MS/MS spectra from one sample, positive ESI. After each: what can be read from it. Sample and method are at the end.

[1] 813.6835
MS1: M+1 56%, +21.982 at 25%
60.0808 : 2
86.0962 : 8 = C5H12N+
104.1069 : 1
104.9926 : 2
124.9995 : 3
184.0730 : 100 = C5H15NO4P+
Call: SM 42:2;O2, C47H93N2O6P, [M+H]+; sphingomyelin by its class-specific fragments. RT = 13.8 min

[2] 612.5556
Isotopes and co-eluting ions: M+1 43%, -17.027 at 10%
57.0335 : 7 = C3H5O+
57.0701 : 26 = C4H9+
67.0541 : 9 = C5H7+
69.0698 : 13 = C5H9+
71.0855 : 21 = C5H11+
81.0696 : 17 = C6H9+
83.0854 : 17 = C6H11+
85.1011 : 12 = C6H13+
95.0853 : 29 = C7H11+
97.1010 : 17 = C7H13+
109.1008 : 18 = C8H13+
121.1009 : 7 = C9H13+
123.1167 : 9 = C9H15+
135.1165 : 8 = C10H15+
239.2373 : 6 = C16H31O+
313.2729 : 100 = C19H37O3+
339.2886 : 85 = C21H39O3+
577.5188 : 43 = C37H69O4+ (loss of H2O + NH3)
Call: Level 3: DG 16:0_18:1 | C37H70O5 | [M+NH4]+. RT = 13.8 min

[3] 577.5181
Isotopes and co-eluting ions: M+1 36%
55.0544 : 42 = C4H7+
57.0700 : 78 = C4H9+
67.0542 : 57 = C5H7+
69.0698 : 59 = C5H9+
71.0854 : 69 = C5H11+
81.0697 : 78 = C6H9+
83.0854 : 66 = C6H11+
85.1012 : 41 = C6H13+
95.0853 : 97 = C7H11+
97.1011 : 51 = C7H13+
109.1011 : 49 = C8H13+
111.1167 : 18 = C8H15+
121.1009 : 23 = C9H13+
123.1166 : 24 = C9H15+
135.1164 : 22 = C10H15+
239.2357 : 15 = C16H31O+
265.2526 : 18 = C18H33O+
577.5186 : 100 = C37H69O4+ (precursor)
Call: Ion formula C37H69O4+; adduct and structure open. Class: Glycerolipids. RT = 13.8 min

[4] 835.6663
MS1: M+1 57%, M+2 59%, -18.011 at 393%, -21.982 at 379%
69.0698 : 3
71.0728 : 5
86.0963 : 35 = C5H12N+
134.9714 : 3
146.9814 : 38 = C2H5NaO4P+
184.0730 : 53
185.0757 : 4
612.6074 : 5 = C42H78NO+
652.5997 : 100
696.4324 : 4
698.0900 : 4
776.5876 : 37
835.6700 : 6 = C47H93N2NaO6P+ (precursor)
Call: Lipid SM 42:2;O2 (C47H93N2O6P, [M+Na]+); chains and positions are not fixed. RT = 13.8 min

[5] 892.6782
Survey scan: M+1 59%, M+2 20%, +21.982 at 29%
86.0963 : 7 = C5H12N+
124.8574 : 2
124.9996 : 4 = C2H6O4P+
144.0924 : 2
184.0732 : 100 = C5H15NO4P+
398.8942 : 2
453.8467 : 2
Call: Fragments are those of a phosphatidylcholine. Mass fits PC 44:5, C52H94NO8P, as [M+H]+. RT = 13.8 min

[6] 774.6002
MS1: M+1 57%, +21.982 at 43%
57.0700 : 11 = C4H9+
69.0698 : 6 = C5H9+
71.0854 : 13 = C5H11+
74.0962 : 7 = C4H12N+
81.0697 : 14 = C6H9+
83.0854 : 9 = C6H11+
85.1010 : 5 = C6H13+
86.0960 : 6 = C5H12N+
95.0855 : 12 = C7H11+
97.1010 : 13 = C7H13+
109.1010 : 7 = C8H13+
121.1013 : 6 = C9H13+
135.1162 : 6 = C10H15+
184.0731 : 100 = C5H15NO4P+
202.8148 : 5
465.5405 : 5
621.6987 : 5
633.5793 : 40 = C41H77O4+
Call: Ion formula C43H85NO8P+; adduct and structure open. RT = 13.8 min

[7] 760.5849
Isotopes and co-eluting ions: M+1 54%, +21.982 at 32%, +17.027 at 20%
60.0557 : 7
60.0807 : 2
86.0962 : 7 = C5H12N+
103.0358 : 1
124.9994 : 3
125.0124 : 1
174.9960 : 2
184.0731 : 100 = C5H15NO4P+
200.1247 : 1
336.1744 : 1
388.8738 : 1
468.9854 : 2
Call: Level 3: PC 34:1 | C42H82NO8P | [M+H]+. RT = 13.8 min

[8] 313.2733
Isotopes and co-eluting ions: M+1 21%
55.0545 : 8 = C4H7+
57.0337 : 25 = C3H5O+
57.0700 : 71 = C4H9+
67.0542 : 7 = C5H7+
69.0699 : 14 = C5H9+
71.0855 : 60 = C5H11+
81.0698 : 19 = C6H9+
83.0854 : 21 = C6H11+
85.1011 : 40 = C6H13+
89.0595 : 6
95.0854 : 39 = C7H11+
97.1011 : 11 = C7H13+
103.0751 : 6 = C5H11O2+
109.1010 : 20 = C8H13+
123.1165 : 7 = C9H15+
257.2470 : 13 = C16H33O2+ (loss of C3H4O)
299.0625 : 9
313.2729 : 100 = C19H37O3+ (precursor)
Call: Ion formula C19H37O3+; adduct and structure open. Class: Glycerolipids. Possibly formed in the source. RT = 13.9 min

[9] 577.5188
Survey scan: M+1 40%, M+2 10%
55.0545 : 26 = C4H7+
57.0700 : 73 = C4H9+
67.0542 : 41 = C5H7+
69.0699 : 52 = C5H9+
71.0854 : 51 = C5H11+
81.0698 : 74 = C6H9+
83.0854 : 63 = C6H11+
85.1010 : 36 = C6H13+
93.0697 : 18 = C7H9+
95.0854 : 89 = C7H11+
97.1010 : 38 = C7H13+
107.0854 : 12 = C8H11+
109.1010 : 57 = C8H13+
121.1010 : 34 = C9H13+
123.1166 : 16 = C9H15+
135.1168 : 23 = C10H15+
265.2525 : 11 = C18H33O+
577.5177 : 100 = C37H69O4+ (precursor)
Call: Ion formula C37H69O4+; adduct and structure open. Class: Glycerolipids. RT = 13.9 min

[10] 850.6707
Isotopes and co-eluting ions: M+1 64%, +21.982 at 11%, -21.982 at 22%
60.0809 : 3
68.9712 : 2
81.0698 : 3
86.0963 : 9 = C5H12N+
95.0854 : 4
101.8780 : 2
121.8331 : 2
139.1083 : 3
184.0732 : 100 = C5H15NO4P+
232.8919 : 2
269.0889 : 2
363.2154 : 3
473.6663 : 3
535.5930 : 2
696.6096 : 3
850.6714 : 44 = C50H93NO7P+ (precursor)
Call: ether phosphatidylcholine; PC O-42:5; C50H92NO7P; [M+H]+. RT = 13.9 min

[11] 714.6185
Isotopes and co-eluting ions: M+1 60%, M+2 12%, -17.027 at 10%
57.0699 : 10 = C4H9+
71.0855 : 13 = C5H11+
81.0698 : 17 = C6H9+
83.0853 : 15 = C6H11+
95.0854 : 21 = C7H11+
109.1009 : 24 = C8H13+
111.0438 : 10 = C6H7O2+
123.1169 : 10 = C9H15+
135.1165 : 21 = C10H15+
147.1167 : 36 = C11H15+
149.1324 : 15 = C11H17+
161.1322 : 34 = C12H17+
175.1482 : 16 = C13H19+
203.1788 : 11 = C15H23+
215.1782 : 12 = C16H23+
243.2106 : 13 = C18H27+
259.2403 : 10
369.3513 : 100 = C27H45+
Call: Fragments are those of a cholesteryl ester. Mass fits CE 22:6, C49H76O2, as [M+NH4]+. RT = 13.9 min

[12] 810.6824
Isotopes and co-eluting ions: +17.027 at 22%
69.0697 : 2
71.0855 : 2
81.0697 : 2
82.0652 : 2
86.0964 : 3
95.0849 : 3
97.1012 : 2
109.1011 : 2
146.9817 : 5
184.0732 : 7
252.2681 : 14 = C17H34N+
264.2679 : 100 = C18H34N+
282.2793 : 6 = C18H36NO+
384.3833 : 2
618.6091 : 1
630.6176 : 9 = C42H80NO2+
632.6267 : 4
648.6244 : 3
Call: Lipid: HexCer 18:1;O2/24:1 (C48H91NO8, [M+H]+). Double-bond positions are not determined. RT = 13.9 min

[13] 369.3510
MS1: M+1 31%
81.0697 : 34 = C6H9+
83.0855 : 23 = C6H11+
95.0854 : 45 = C7H11+
97.1010 : 17 = C7H13+
107.0854 : 19 = C8H11+
109.1010 : 44 = C8H13+
121.1010 : 17 = C9H13+
123.1164 : 17 = C9H15+
135.1166 : 41 = C10H15+
147.1165 : 64 = C11H15+
149.1324 : 25 = C11H17+
161.1322 : 62 = C12H17+
175.1478 : 30 = C13H19+
189.1634 : 16 = C14H21+
215.1791 : 18 = C16H23+
243.2108 : 17 = C18H27+
324.3252 : 30
369.3495 : 100 = C27H45+ (precursor)
Call: Ion formula C27H45+; adduct and structure open. Class: Steroids and steroid derivatives. Possibly formed in the source. RT = 13.9 min

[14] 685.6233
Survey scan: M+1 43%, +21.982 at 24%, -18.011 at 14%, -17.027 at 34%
98.0322 : 3
105.0697 : 44 = C8H9+
116.1226 : 3
117.0699 : 6 = C9H9+
122.0961 : 5 = C8H12N+
131.0854 : 12 = C10H11+
147.9762 : 3
171.0139 : 5
274.9391 : 4
355.2988 : 8 = C25H39O+
367.2956 : 6 = C21H39N2O3+
384.3253 : 37 = C26H42NO+
386.3408 : 100 = C26H44NO+
401.3510 : 15 = C26H45N2O+
403.3672 : 13 = C26H47N2O+
505.2843 : 5
667.6138 : 4
Call: Ion formula probably C44H81N2O3+. RT = 13.9 min.
Ranked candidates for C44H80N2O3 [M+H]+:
  CCCCCCCCCCCCCCCCCC(=O)NCc1cccc(CNC(=O)CCCCCCCCCCC(O)CCCCCC)c1, p=0.15
  CCCCCCCCCCCCCCCCCC(=O)NCc1ccc(CNC(=O)CCCCCCCCCCC(O)CCCCCC)cc1 (in silico), p=0.04
  none of these, p=0.81

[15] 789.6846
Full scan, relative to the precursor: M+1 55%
60.0809 : 2
86.0963 : 8 = C5H12N+
104.1069 : 1
124.9996 : 4
184.0731 : 100 = C5H15NO4P+
185.0766 : 3
Call: SM 40:0;O2, C45H93N2O6P, [M+H]+; sphingomyelin by its class-specific fragments. RT = 14.0 min

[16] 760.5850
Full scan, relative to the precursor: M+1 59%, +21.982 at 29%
60.0557 : 9
60.0810 : 1
61.0746 : 1
62.0667 : 1
86.0965 : 8 = C5H12N+
124.9998 : 3
129.8770 : 1
162.8810 : 1
184.0732 : 100 = C5H15NO4P+
601.6068 : 2
697.9229 : 2
709.4990 : 2
Call: Lipid: PC 34:1 (C42H82NO8P, [M+H]+). Only the total of carbons and double bonds is known. RT = 14.0 min

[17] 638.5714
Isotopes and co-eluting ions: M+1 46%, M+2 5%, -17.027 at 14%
55.0544 : 7 = C4H7+
57.0701 : 7 = C4H9+
67.0542 : 6 = C5H7+
69.0699 : 18 = C5H9+
81.0698 : 14 = C6H9+
83.0853 : 18 = C6H11+
95.0855 : 15 = C7H11+
97.1009 : 15 = C7H13+
107.0849 : 7 = C8H11+
109.1009 : 11 = C8H13+
121.1011 : 11 = C9H13+
135.1164 : 11 = C10H15+
149.1323 : 7 = C11H17+
264.2675 : 6 = C18H34N+
265.2515 : 9 = C18H33O+
311.2577 : 8 = C19H35O3+
339.2883 : 100 = C21H39O3+
603.5334 : 30 = C39H71O4+ (loss of H2O + NH3)
Call: DG 18:1_18:1, C39H72O5, [M+NH4]+; diacylglycerol by its class-specific fragments. RT = 14.0 min

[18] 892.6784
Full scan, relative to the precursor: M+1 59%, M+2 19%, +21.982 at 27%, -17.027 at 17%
86.0963 : 6 = C5H12N+
124.9332 : 3
124.9993 : 4 = C2H6O4P+
184.0731 : 100 = C5H15NO4P+
592.5539 : 4
Call: phosphatidylcholine; PC 44:5; C52H94NO8P; [M+H]+. RT = 14.0 min

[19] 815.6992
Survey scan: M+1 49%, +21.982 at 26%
60.0808 : 2
86.0963 : 8 = C5H12N+
104.1068 : 1
124.9995 : 3
184.0731 : 100 = C5H15NO4P+
211.0078 : 2
267.2773 : 1
Call: [M+H]+ of SM 42:1;O2, C47H95N2O6P (rule-based lipid annotation). Only the total of carbons and double bonds is known. RT = 14.0 min

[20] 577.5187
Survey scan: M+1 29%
57.0700 : 68 = C4H9+
67.0543 : 44 = C5H7+
69.0699 : 42 = C5H9+
71.0853 : 60 = C5H11+
81.0698 : 53 = C6H9+
83.0853 : 43 = C6H11+
85.1010 : 51 = C6H13+
95.0855 : 77 = C7H11+
97.1012 : 37 = C7H13+
109.1011 : 71 = C8H13+
121.1008 : 35 = C9H13+
123.1165 : 22 = C9H15+
135.1169 : 34 = C10H15+
198.9079 : 18
248.2960 : 18
271.9150 : 19
288.9352 : 17
577.5187 : 100 = C37H69O4+ (precursor)
Call: Ion formula C37H69O4+; adduct and structure open. Class: Glycerolipids. RT = 14.0 min

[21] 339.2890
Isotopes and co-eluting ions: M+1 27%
55.0543 : 15 = C4H7+
57.0336 : 23 = C3H5O+
57.0700 : 26 = C4H9+
67.0542 : 21 = C5H7+
69.0699 : 52 = C5H9+
71.0855 : 20 = C5H11+
81.0698 : 37 = C6H9+
83.0853 : 46 = C6H11+
93.0697 : 19 = C7H9+
95.0855 : 40 = C7H11+
97.1012 : 40 = C7H13+
107.0856 : 20 = C8H11+
109.1010 : 22 = C8H13+
111.1169 : 15 = C8H15+
121.1010 : 25 = C9H13+
135.1166 : 32 = C10H15+
149.1324 : 17 = C11H17+
339.2886 : 100 = C21H39O3+ (precursor)
Call: Ion formula C21H39O3+; adduct and structure open. Class: Glycerolipids. Possibly formed in the source. RT = 14.0 min

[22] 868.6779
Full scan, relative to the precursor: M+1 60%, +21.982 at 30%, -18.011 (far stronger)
86.0962 : 7 = C5H12N+
104.1253 : 2
120.8926 : 2
124.9996 : 3
184.0731 : 100 = C5H15NO4P+
185.0773 : 2
218.0124 : 2
234.7648 : 2
364.3520 : 2
483.1333 : 2
698.8607 : 2
Call: Fragments are those of a phosphatidylcholine. Mass fits PC 42:3, C50H94NO8P, as [M+H]+. RT = 14.0 min

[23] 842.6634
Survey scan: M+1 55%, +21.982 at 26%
60.0808 : 1
86.0962 : 7 = C5H12N+
124.9992 : 4
184.0731 : 100 = C5H15NO4P+
Call: Likely formula C48H92NO8P ([M+H]+, ion C48H93NO8P+). Class: Glycerophospholipids. RT = 14.0 min

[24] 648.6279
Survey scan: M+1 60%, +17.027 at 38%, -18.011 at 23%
81.0699 : 5 = C6H9+
199.8177 : 3
222.9592 : 3
252.2680 : 23 = C17H34N+
253.2720 : 8
264.2681 : 100 = C18H34N+
266.2749 : 28
282.2784 : 8 = C18H36NO+
410.3104 : 4
Call: Fragments are those of a ceramide. Mass fits Cer 18:1;O2/24:1, C42H81NO3, as [M+H]+. Double-bond positions are not determined. RT = 14.1 min

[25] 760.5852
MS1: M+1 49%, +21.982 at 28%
60.0558 : 6
64.0368 : 1
86.0963 : 7 = C5H12N+
117.8580 : 2
124.9998 : 2
136.8878 : 1
143.8727 : 2
184.0732 : 100 = C5H15NO4P+
225.0007 : 2
563.7622 : 2
Call: phosphatidylcholine; PC 34:1; C42H82NO8P; [M+H]+. RT = 14.1 min

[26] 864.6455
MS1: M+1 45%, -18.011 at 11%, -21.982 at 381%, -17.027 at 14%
86.0965 : 17 = C5H12N+
95.0855 : 13 = C7H11+
146.9818 : 100 = C2H5NaO4P+
156.0493 : 14
287.2139 : 14
297.8087 : 13
355.2709 : 14
662.9580 : 15
681.5758 : 56
Call: Lipid PC 40:2 (C48H92NO8P, [M+Na]+); chains and positions are not fixed. This ion alone may not settle the call. RT = 14.1 min

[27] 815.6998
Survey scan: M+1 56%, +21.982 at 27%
60.0810 : 1
86.0961 : 8 = C5H12N+
95.0856 : 2
97.1010 : 1
104.1069 : 2
120.9660 : 3
124.9997 : 4
184.0732 : 100 = C5H15NO4P+
185.0759 : 2
211.0077 : 8
267.2775 : 1
341.3055 : 1
Call: SM 42:1;O2, C47H95N2O6P, [M+H]+; sphingomyelin by its class-specific fragments. Only the total of carbons and double bonds is known. RT = 14.1 min

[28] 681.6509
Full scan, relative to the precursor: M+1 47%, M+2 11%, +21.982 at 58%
58.9371 : 5
91.9977 : 12 = CH2NO4+
100.1118 : 44 = C6H14N+
117.1384 : 6 = C6H17N2+
364.3568 : 17 = C24H46NO+
381.3830 : 100 = C24H49N2O+
645.6245 : 51
Call: Likely formula C42H84N2O4 ([M+H]+, ion C42H85N2O4+). Class: Fatty Acyls. RT = 14.1 min.
Ranked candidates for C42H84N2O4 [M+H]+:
  CCCCCCC(O)CCCCCCCCCCC(=O)NCCCCCCNC(=O)CCCCCCCCCCC(O)CCCCCC, p=0.30
  none of these, p=0.70

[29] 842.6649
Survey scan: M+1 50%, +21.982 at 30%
60.0809 : 1
86.0962 : 8 = C5H12N+
91.9914 : 2
124.9998 : 4 = C2H6O4P+
184.0731 : 100 = C5H15NO4P+
215.1988 : 2
302.9113 : 2
557.6954 : 2
679.8115 : 2
743.3008 : 2
771.9702 : 2
Call: Lipid: PC 40:2 (C48H92NO8P, [M+H]+). Sum composition; the individual chains are not resolved. RT = 14.1 min

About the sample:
Species: Homo sapiens
MS platform: Thermo Q Exactive Orbitrap
Method: reversed phase C18, positive mode
Time: 24 hours
Strain: A549
Treatment: 13C3 serine tracer
Genotype: wild type
Material: lung cancer cells
Title: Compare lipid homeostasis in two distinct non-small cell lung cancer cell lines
